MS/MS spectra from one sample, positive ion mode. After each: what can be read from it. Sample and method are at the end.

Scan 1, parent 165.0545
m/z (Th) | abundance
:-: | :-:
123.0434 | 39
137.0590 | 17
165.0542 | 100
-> Ion formula C9H9O3+; adduct and structure open. Elutes at 10.1 min.
Peak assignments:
- 165.0542 precursor
- 137.0590 C8H9O2+ loss of CO
- 123.0434 C7H7O2+ loss of C2H2O

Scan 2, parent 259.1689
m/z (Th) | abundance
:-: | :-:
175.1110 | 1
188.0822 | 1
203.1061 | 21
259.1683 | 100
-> Ion formula C17H23O2+; adduct and structure open. Elutes at 10.0 min.
Peak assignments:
- 259.1683 precursor
- 203.1061 C13H15O2+ loss of C4H8

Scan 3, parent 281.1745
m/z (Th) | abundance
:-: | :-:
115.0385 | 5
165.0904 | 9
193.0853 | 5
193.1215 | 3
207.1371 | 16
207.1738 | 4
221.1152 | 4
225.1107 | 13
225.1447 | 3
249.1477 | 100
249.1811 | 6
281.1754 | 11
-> Ion formula C16H25O4+; adduct and structure open. Elutes at 9.5 min.
Peak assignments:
- 281.1754 precursor
- 249.1477 C15H21O3+ loss of CH4O
- 225.1107 C12H17O4+ loss of C4H8
- 207.1738 C14H23O+ loss of C2H2O3
- 207.1371 C13H19O2+ loss of C3H6O2
- 193.0853 C11H13O3+ loss of C5H12O
- 165.0904 C10H13O2+
- 115.0385 C5H7O3+

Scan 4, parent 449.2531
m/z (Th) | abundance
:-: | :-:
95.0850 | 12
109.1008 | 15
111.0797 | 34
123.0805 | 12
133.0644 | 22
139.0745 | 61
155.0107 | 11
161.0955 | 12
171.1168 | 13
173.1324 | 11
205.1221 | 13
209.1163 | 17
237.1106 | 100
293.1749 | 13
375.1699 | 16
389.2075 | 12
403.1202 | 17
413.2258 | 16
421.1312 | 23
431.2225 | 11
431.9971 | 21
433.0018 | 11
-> Ion formula C25H37O7+; adduct and structure open. Elutes at 10.0 min.
Peak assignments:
- 237.1106 C13H17O4+
- 209.1163 C12H17O3+
- 205.1221 C13H17O2+
- 173.1324 C13H17+
- 171.1168 C13H15+
- 161.0955 C11H13O+
- 139.0745 C8H11O2+
- 133.0644 C9H9O+
- 123.0805 C8H11O+
- 111.0797 C7H11O+
- 109.1008 C8H13+
- 95.0850 C7H11+

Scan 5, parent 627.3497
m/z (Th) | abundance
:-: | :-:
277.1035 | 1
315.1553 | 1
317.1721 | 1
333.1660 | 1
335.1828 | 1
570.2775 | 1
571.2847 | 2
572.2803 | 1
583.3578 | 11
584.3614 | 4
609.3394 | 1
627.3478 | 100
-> C34H52NaO9+; most likely C34H52O9 as [M+Na]+. No structure assigned. Elutes at 9.8 min.
Peak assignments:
- 627.3478 precursor
- 583.3578 C33H52NaO7+ loss of CO2
- 571.2847 C30H44NaO9+ loss of C4H8
- 570.2775 C30H43NaO9+•
- 333.1660 C17H26NaO5+
- 315.1553 C17H24NaO4+
- 277.1035 C13H18NaO5+

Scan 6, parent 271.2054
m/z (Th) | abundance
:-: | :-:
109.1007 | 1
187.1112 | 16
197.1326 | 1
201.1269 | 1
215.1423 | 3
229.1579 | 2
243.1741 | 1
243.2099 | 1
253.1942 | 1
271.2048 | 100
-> Ion formula C19H27O+; adduct and structure open. Elutes at 10.2 min.
Peak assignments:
- 271.2048 precursor
- 253.1942 C19H25+ loss of H2O
- 243.2099 C18H27+ loss of CO
- 243.1741 C17H23O+ loss of C2H4
- 229.1579 C16H21O+ loss of C3H6
- 215.1423 C15H19O+ loss of C4H8
- 201.1269 C14H17O+ loss of C5H10
- 187.1112 C13H15O+ loss of C6H12
- 109.1007 C8H13+

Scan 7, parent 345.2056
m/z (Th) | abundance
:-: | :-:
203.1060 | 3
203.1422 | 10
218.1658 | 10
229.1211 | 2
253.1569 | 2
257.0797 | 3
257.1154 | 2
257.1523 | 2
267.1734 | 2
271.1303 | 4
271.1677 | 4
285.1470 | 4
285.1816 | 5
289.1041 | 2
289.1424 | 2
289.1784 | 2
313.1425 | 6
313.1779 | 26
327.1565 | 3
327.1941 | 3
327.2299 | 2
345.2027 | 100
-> Ion formula C21H29O4+; adduct and structure open. Elutes at 9.5 min.
Peak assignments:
- 345.2027 precursor
- 327.1941 C21H27O3+ loss of H2O
- 313.1779 C20H25O3+ loss of CH4O
- 289.1784 C18H25O3+ loss of C3H4O
- 289.1424 C17H21O4+ loss of C4H8
- 285.1470 C18H21O3+ loss of C3H8O
- 271.1677 C18H23O2+ loss of C3H6O2
- 267.1734 C19H23O+ loss of C2H6O3
- 257.1523 C17H21O2+ loss of C4H8O2
- 257.1154 C16H17O3+ loss of C5H12O
- 253.1569 C18H21O+ loss of C3H8O3
- 229.1211 C15H17O2+
- 218.1658 C15H22O+•
- 203.1422 C14H19O+
- 203.1060 C13H15O2+

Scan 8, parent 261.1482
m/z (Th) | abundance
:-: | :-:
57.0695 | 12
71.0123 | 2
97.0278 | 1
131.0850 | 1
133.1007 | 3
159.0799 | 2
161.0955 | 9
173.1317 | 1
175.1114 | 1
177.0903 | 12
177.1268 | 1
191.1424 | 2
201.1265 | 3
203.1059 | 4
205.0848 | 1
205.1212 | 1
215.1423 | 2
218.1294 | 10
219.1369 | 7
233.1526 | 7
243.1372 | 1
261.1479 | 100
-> Ion formula C16H21O3+; adduct and structure open. Elutes at 10.0 min.
Peak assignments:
- 261.1479 precursor
- 243.1372 C16H19O2+ loss of H2O
- 233.1526 C15H21O2+ loss of CO
- 219.1369 C14H19O2+ loss of C2H2O
- 218.1294 C14H18O2+•
- 215.1423 C15H19O+ loss of CH2O2
- 205.1212 C13H17O2+ loss of C3H4O
- 205.0848 C12H13O3+ loss of C4H8
- 203.1059 C13H15O2+ loss of C3H6O
- 201.1265 C14H17O+ loss of C2H4O2
- 191.1424 C13H19O+ loss of C3H2O2
- 177.1268 C12H17O+ loss of C4H4O2
- 177.0903 C11H13O2+ loss of C5H8O
- 175.1114 C12H15O+ loss of C4H6O2
- 173.1317 C13H17+ loss of C3H4O3
- 161.0955 C11H13O+
- 159.0799 C11H11O+
- 133.1007 C10H13+
- 131.0850 C10H11+
- 97.0278 C5H5O2+
- 71.0123 C3H3O2+
- 57.0695 C4H9+

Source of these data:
Source given for the study: environmental samples
MS platform: LTQ Orbitrap Elite
Material: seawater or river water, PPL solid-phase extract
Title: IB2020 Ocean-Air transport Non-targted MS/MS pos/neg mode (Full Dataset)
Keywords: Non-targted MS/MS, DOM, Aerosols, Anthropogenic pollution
